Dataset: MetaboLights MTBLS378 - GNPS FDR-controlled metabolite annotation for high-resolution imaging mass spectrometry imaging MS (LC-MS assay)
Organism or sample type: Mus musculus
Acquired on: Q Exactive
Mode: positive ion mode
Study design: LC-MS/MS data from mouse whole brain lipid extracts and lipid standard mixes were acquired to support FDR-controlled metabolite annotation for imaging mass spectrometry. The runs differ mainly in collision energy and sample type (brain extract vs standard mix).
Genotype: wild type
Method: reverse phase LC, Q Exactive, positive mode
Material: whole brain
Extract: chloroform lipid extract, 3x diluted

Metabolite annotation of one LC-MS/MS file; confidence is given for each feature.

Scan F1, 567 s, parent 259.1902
203.1281,"9" C10H19O4+ from *OC(=O)CCCCC(=O)OCCCC
185.1172,"62" C10H17O3+ from *C(=O)CCCCC(=O)OCCCC
147.0651,"31" C6H11O4+
129.0548,"100" C6H9O3+
111.0444,"86" C6H7O2+
101.0601,"52" C5H9O2+ from *C(=O)OCCCC
83.0498,"6" C5H7O+
71.0675,"20"
57.0709,"7"
Annotation: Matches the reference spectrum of dibutyladipate. Formula C14H26O4, ion [M+H]+, structure CCCCOC(=O)CCCCC(=O)OCCCC.

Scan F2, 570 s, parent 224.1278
224.1281,"100" C12H18NO3+ precursor
166.1964,"2"
165.0547,"31" C9H9O3+ (C3H9N lost)
128.8788,"2"
121.0652,"13" C8H9O+
93.0705,"12" C7H9+
79.0550,"2" C6H7+
73.0294,"2" C3H5O2+
60.0819,"3" C3H10N+
58.0660,"9" C3H8N+
Annotation: Ion formula C12H18NO3+; adduct and structure open.

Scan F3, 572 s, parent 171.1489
171.1499,"94" C9H19N2O+ precursor
144.1401,"6"
129.1022,"10" C6H13N2O+ (C3H6 lost)
125.0960,"7" C8H13O+ (CH6N2 lost)
111.0919,"11" C6H11N2+ (C3H8O lost)
89.0714,"67" C3H9N2O+ (C6H10 lost)
83.9902,"6"
72.0453,"16" C3H6NO+ (C6H13N lost)
58.0660,"100" C3H8N+
57.0706,"7" C4H9+
Annotation: Ion formula C9H19N2O+; adduct and structure open.

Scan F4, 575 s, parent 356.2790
356.2789,"11" C20H38NO4+ precursor
339.2534,"6" C20H35O4+ (NH3 lost)
227.1278,"100" C12H19O4+
165.0910,"22" C10H13O2+
133.0863,"8"
121.0650,"26" C8H9O+
89.0602,"12"
57.0707,"25" C4H9+
Annotation: Ion formula C20H38NO4+; adduct and structure open.

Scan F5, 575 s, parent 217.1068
217.1070,"99" C10H17O5+ precursor
199.0976,"4" C10H15O4+ (H2O lost)
173.0809,"100" C8H13O4+ (C2H4O lost)
155.0703,"95" C8H11O3+ (C2H6O2 lost)
129.0549,"16" C6H9O3+ (C4H8O2 lost)
111.0445,"55" C6H7O2+
101.0601,"8" C5H9O2+
89.0604,"8" C4H9O2+
83.0499,"6" C5H7O+
80.9486,"5"
Annotation: Ion formula C10H17O5+; adduct and structure open.

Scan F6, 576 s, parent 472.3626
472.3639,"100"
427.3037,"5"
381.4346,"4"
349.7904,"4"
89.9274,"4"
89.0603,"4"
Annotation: No annotation.

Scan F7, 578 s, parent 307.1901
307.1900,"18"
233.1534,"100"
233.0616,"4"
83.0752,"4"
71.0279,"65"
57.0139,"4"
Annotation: Not annotated.

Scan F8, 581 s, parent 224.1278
224.1280,"100" C12H18NO3+ precursor
200.9743,"4"
165.0546,"27" C9H9O3+ (C3H9N lost)
149.9946,"2"
121.0651,"9" C8H9O+
93.0705,"15" C7H9+
84.8814,"2"
73.0291,"3" C3H5O2+
60.0817,"3" C3H10N+
58.0660,"6" C3H8N+
Annotation: Ion formula C12H18NO3+; adduct and structure open.

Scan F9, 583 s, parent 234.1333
217.1071,"100" C10H17O5+ (NH3 lost)
173.0806,"39" C8H13O4+ (C2H7NO lost)
155.0704,"18" C8H11O3+ (C2H9NO2 lost)
129.0550,"3"
111.0447,"6" C6H7O2+
Annotation: Ion formula C10H20NO5+; adduct and structure open.

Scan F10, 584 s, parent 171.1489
171.1501,"93" C9H19N2O+ precursor
153.0915,"8"
129.1023,"28" C6H13N2O+ (C3H6 lost)
89.0717,"55" C3H9N2O+ (C6H10 lost)
83.0859,"6" C6H11+ (C3H8N2O lost)
83.0328,"7"
72.0452,"17" C3H6NO+ (C6H13N lost)
69.0710,"7" C5H9+
58.0660,"100" C3H8N+
57.0708,"6" C4H9+
Annotation: Ion formula C9H19N2O+; adduct and structure open.

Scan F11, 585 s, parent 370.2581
370.2574,"12" C20H36NO5+ precursor
282.2460,"6"
275.2011,"10" C18H27O2+ (C2H9NO3 lost)
241.1067,"13"
165.0918,"27" C10H13O2+
163.0764,"7" C10H11O2+
119.0497,"10" C8H7O+
103.0396,"7" C4H7O3+
87.0447,"100" C4H7O2+
57.0707,"14" C4H9+
Annotation: Ion C20H36NO5+, likely [M+NH4]+ of C20H32O5; structure open.

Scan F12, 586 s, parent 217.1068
217.1069,"100" C10H17O5+ precursor
199.0967,"17" C10H15O4+ (H2O lost)
173.0810,"99" C8H13O4+ (C2H4O lost)
155.0704,"88" C8H11O3+ (C2H6O2 lost)
129.0551,"18" C6H9O3+ (C4H8O2 lost)
111.0443,"58" C6H7O2+
101.0606,"18" C5H9O2+
89.0604,"8" C4H9O2+
83.0501,"9" C5H7O+
80.9487,"6"
Annotation: Ion formula C10H17O5+; adduct and structure open.

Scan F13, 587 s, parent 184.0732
184.0734,"100"
139.1230,"17"
130.1602,"1"
125.0000,"18" C2H6O4P+ (C3H9N lost)
122.0683,"6"
86.0970,"29" C5H12N+ (H3PO4 lost)
60.0816,"5" C3H10N+
Annotation: Ion formula C5H15NO4P+; adduct and structure open.

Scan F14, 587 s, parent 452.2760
452.2760,"40" C21H43NO7P+ precursor
311.2581,"100" C19H35O3+
222.0242,"6"
215.0187,"7"
204.7963,"6"
144.0667,"6" C6H10NO3+
135.1179,"6" C10H15+
112.1030,"6"
109.1019,"6" C8H13+
83.0860,"6" C6H11+
Annotation: [M+H]+ of LPE 16:1, C21H42NO7P (rule-based lipid annotation).

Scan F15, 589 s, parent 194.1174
194.1179,"100" C11H16NO2+ precursor
135.0442,"25" C8H7O2+ (C3H9N lost)
83.9745,"3"
80.0766,"3"
58.0660,"6" C3H8N+
Annotation: Ion C11H16NO2+, likely [M+H]+ of C11H15NO2; structure open.
Ranked candidates for C11H15NO2 [M+H]+: 1,3-Benzodioxolylbutanamine, CCC(N)Cc1ccc2c(c1)OCO2 12% | CNC(C)Cc1cccc(C(=O)O)c1 (in silico) 7% | other 81%

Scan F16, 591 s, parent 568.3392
568.3399,"48" C30H51NO7P+ precursor
184.0734,"100"
125.0000,"5" C2H6O4P+
86.0970,"12" C5H12N+
Annotation: LPC 22:6, C30H50NO7P, [M+H]+ (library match). The chain is known only by its carbons and double bonds.

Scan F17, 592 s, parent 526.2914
526.2889,"78" C27H45NO7P+ precursor
385.2737,"100"
119.0861,"11" C9H11+
105.0704,"10" C8H9+
93.0706,"12" C7H9+
91.0548,"17" C7H7+
81.0706,"13" C6H9+
79.0551,"12" C6H7+
72.0630,"11"
67.0550,"16" C5H7+
Annotation: Fragments are those of a lysophosphatidylethanolamine. Mass fits LPE 22:6, C27H44NO7P, as [M+H]+.

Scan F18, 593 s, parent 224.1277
224.1283,"100" C12H18NO3+ precursor
167.9941,"3"
165.0550,"25" C9H9O3+ (C3H9N lost)
121.0654,"12" C8H9O+
93.0706,"13" C7H9+
79.0549,"4" C6H7+
73.0293,"3" C3H5O2+
58.0661,"4" C3H8N+
50.0638,"2"
Annotation: Ion formula C12H18NO3+; adduct and structure open.

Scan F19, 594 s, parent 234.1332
217.1070,"100" C10H17O5+ (NH3 lost)
199.0966,"4" C10H15O4+ (H2O + NH3 lost)
173.0813,"33" C8H13O4+ (C2H7NO lost)
155.0704,"16" C8H11O3+ (C2H9NO2 lost)
111.0445,"13" C6H7O2+
Annotation: Ion formula C10H20NO5+; adduct and structure open.

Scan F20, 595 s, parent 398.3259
398.3266,"100" C23H44NO4+ precursor
85.0291,"84" C4H5O2+
60.0816,"11" C3H10N+
Annotation: Level 3: CAR 16:1 | C23H43NO4 | [M+H]+. The chain is known only by its carbons and double bonds.

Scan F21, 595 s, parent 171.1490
171.1499,"100" C9H19N2O+ precursor
129.1031,"26" C6H13N2O+ (C3H6 lost)
111.0922,"9" C6H11N2+ (C3H8O lost)
111.0814,"8" C7H11O+ (C2H8N2 lost)
89.0717,"41" C3H9N2O+ (C6H10 lost)
72.0453,"25" C3H6NO+ (C6H13N lost)
58.0660,"86" C3H8N+
57.0706,"8" C4H9+
Annotation: Ion formula C9H19N2O+; adduct and structure open.

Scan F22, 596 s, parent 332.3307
332.3314,"100" C23H42N+ precursor
240.2686,"17" C16H34N+ (C7H8 lost)
91.0548,"27" C7H7+
74.0609,"2"
58.0661,"8" C3H8N+
Annotation: Benzyl-dimethyl-tetradecylammonium, CCCCCCCCCCCCCC[N+](C)(C)Cc1ccccc1 or a close isomer (C23H42N, [M]+). Likely class: Benzene and substituted derivatives.
Ranked candidates for C23H42N [M]+: Benzyl-dimethyl-tetradecylammonium, CCCCCCCCCCCCCC[N+](C)(C)Cc1ccccc1 96% | other 4%

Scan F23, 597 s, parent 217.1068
217.1070,"96" C10H17O5+ precursor
199.0977,"6" C10H15O4+ (H2O lost)
173.0810,"100" C8H13O4+ (C2H4O lost)
155.0703,"80" C8H11O3+ (C2H6O2 lost)
129.0550,"15" C6H9O3+ (C4H8O2 lost)
128.0267,"4"
111.0445,"50" C6H7O2+
101.0604,"7" C5H9O2+
89.0606,"15" C4H9O2+
71.8961,"27"
Annotation: Ion formula C10H17O5+; adduct and structure open. Possibly formed in the source.

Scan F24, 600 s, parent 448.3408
448.3423,"100" C27H46NO4+ precursor
121.1017,"2"
95.0861,"4" C7H11+
93.0703,"4" C7H9+
85.0290,"33" C4H5O2+
81.0705,"5" C6H9+
71.0392,"6"
69.0706,"3" C5H9+
67.0549,"4" C5H7+
60.0817,"11" C3H10N+
Annotation: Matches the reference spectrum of CAR 20:4: C27H45NO4, ion [M+H]+.

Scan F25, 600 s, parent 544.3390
544.3397,"52" C28H51NO7P+ precursor
184.0734,"100"
124.9999,"5" C2H6O4P+
86.0970,"11" C5H12N+
Annotation: Ion formula C28H51NO7P+; adduct and structure open.

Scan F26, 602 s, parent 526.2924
526.2927,"74" C27H45NO7P+ precursor
385.2737,"100"
119.0858,"10" C9H11+
105.0703,"10" C8H9+
95.0860,"11" C7H11+
93.0704,"19" C7H9+
91.0548,"16" C7H7+
81.0705,"13" C6H9+
79.0549,"17" C6H7+
67.0551,"18" C5H7+
Annotation: LPE 22:6, C27H44NO7P, [M+H]+; lysophosphatidylethanolamine by its class-specific fragments.

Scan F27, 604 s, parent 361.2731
361.2737,"100" C23H37O3+ precursor
203.1793,"10" C15H23+
119.0858,"14" C9H11+
105.0703,"9" C8H9+
95.0861,"13" C7H11+
93.0704,"15" C7H9+
91.0547,"15" C7H7+
81.0705,"17" C6H9+
79.0550,"12" C6H7+
67.0551,"18" C5H7+
Annotation: Ion formula C23H37O3+; adduct and structure open.

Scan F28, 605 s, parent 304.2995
304.2998,"100" C21H38N+ precursor
212.2375,"17" C14H30N+ (C7H8 lost)
207.0956,"1"
179.8768,"1"
121.9816,"1"
113.0600,"2"
91.0547,"21" C7H7+
67.9088,"1"
58.0659,"6" C3H8N+
Annotation: Benzododecinium, CCCCCCCCCCCC[N+](C)(C)Cc1ccccc1 or a close isomer (C21H38N, [M]+).
Ranked candidates for C21H38N [M]+: Benzododecinium, CCCCCCCCCCCC[N+](C)(C)Cc1ccccc1 48% | other 52%

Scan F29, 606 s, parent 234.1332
217.1277,"4"
217.1070,"100" C10H17O5+ (NH3 lost)
199.0973,"4" C10H15O4+ (H2O + NH3 lost)
173.0810,"39" C8H13O4+ (C2H7NO lost)
155.0698,"16"
111.0446,"9" C6H7O2+
72.9429,"4"
Annotation: Ion formula C10H20NO5+; adduct and structure open.

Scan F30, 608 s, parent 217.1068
217.1071,"90" C10H17O5+ precursor
199.0971,"14" C10H15O4+ (H2O lost)
173.0809,"100" C8H13O4+ (C2H4O lost)
155.0703,"77" C8H11O3+ (C2H6O2 lost)
129.0547,"22" C6H9O3+ (C4H8O2 lost)
111.0443,"47" C6H7O2+
101.0603,"7" C5H9O2+
89.0604,"12" C4H9O2+
83.0499,"6" C5H7O+
55.0553,"3"
Annotation: Ion formula C10H17O5+; adduct and structure open.

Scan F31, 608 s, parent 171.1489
171.1501,"83" C9H19N2O+ precursor
168.9904,"6"
129.1026,"14" C6H13N2O+ (C3H6 lost)
111.0922,"7" C6H11N2+ (C3H8O lost)
96.9445,"5"
93.0706,"6" C7H9+ (C2H10N2O lost)
89.0717,"50" C3H9N2O+ (C6H10 lost)
83.0862,"7" C6H11+ (C3H8N2O lost)
72.0452,"26" C3H6NO+ (C6H13N lost)
58.0660,"100" C3H8N+
Annotation: Ion formula C9H19N2O+; adduct and structure open.

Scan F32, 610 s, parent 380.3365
363.3112,"22" C20H43O5+ (NH3 lost)
264.2687,"31" C18H34N+
195.1227,"100" C8H19O5+
133.0862,"19"
89.0604,"38"
80.9484,"4"
71.0864,"6" C5H11+
57.0707,"3"
Annotation: Ion formula C20H46NO5+; adduct and structure open. Likely class: Organooxygen compounds.

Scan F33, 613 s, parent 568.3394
568.3395,"100" C30H51NO7P+ precursor
184.0734,"97"
125.0002,"6" C2H6O4P+
104.1074,"44" C5H14NO+
86.0970,"20" C5H12N+
60.0817,"5" C3H10N+
Annotation: Fragments are those of a lysophosphatidylcholine. Mass fits LPC 22:6, C30H50NO7P, as [M+H]+. Double-bond position and branching are not determined.

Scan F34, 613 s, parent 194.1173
194.1176,"100" C11H16NO2+ precursor
136.9855,"4"
135.0443,"34" C8H7O2+ (C3H9N lost)
58.0660,"4" C3H8N+
Annotation: Ion C11H16NO2+, likely [M+H]+ of C11H15NO2; structure open.
Ranked candidates for C11H15NO2 [M+H]+: 1,3-Benzodioxolylbutanamine, CCC(N)Cc1ccc2c(c1)OCO2 12% | CNC(C)Cc1cccc(C(=O)O)c1 (in silico) 8% | other 80%

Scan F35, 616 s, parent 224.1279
224.1281,"100" C12H18NO3+ precursor
165.0549,"30" C9H9O3+ (C3H9N lost)
153.1939,"3"
121.0652,"16" C8H9O+
93.0706,"7" C7H9+
88.0794,"3"
79.0548,"2" C6H7+
73.0290,"5" C3H5O2+
58.0659,"4" C3H8N+
Annotation: Ion formula C12H18NO3+; adduct and structure open.

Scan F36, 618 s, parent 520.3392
189.9938,"3"
186.0777,"20"
185.0772,"38"
184.0733,"100"
125.0002,"11" C2H6O4P+
105.1106,"21"
104.1073,"74" C5H14NO+
87.1005,"5"
86.0972,"19" C5H12N+
60.0817,"5" C3H10N+
Annotation: Lipid: LPC 18:2 (C26H50NO7P, [M+H]+). The chain is known only by its carbons and double bonds.

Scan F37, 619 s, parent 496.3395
496.3392,"100" C24H51NO7P+ precursor
184.0733,"77"
125.0003,"4" C2H6O4P+
104.1074,"48" C5H14NO+
86.0970,"13" C5H12N+
Annotation: Fragments are those of a lysophosphatidylcholine. Mass fits LPC 16:0, C24H50NO7P, as [M+H]+.

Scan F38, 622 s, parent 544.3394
544.3395,"84" C28H51NO7P+ precursor
184.0733,"100"
125.0005,"5" C2H6O4P+
104.1074,"34" C5H14NO+
86.0971,"14" C5H12N+
60.0817,"4" C3H10N+
Annotation: Lipid: LPC 20:4 (C28H50NO7P, [M+H]+). Double-bond position and branching are not determined.
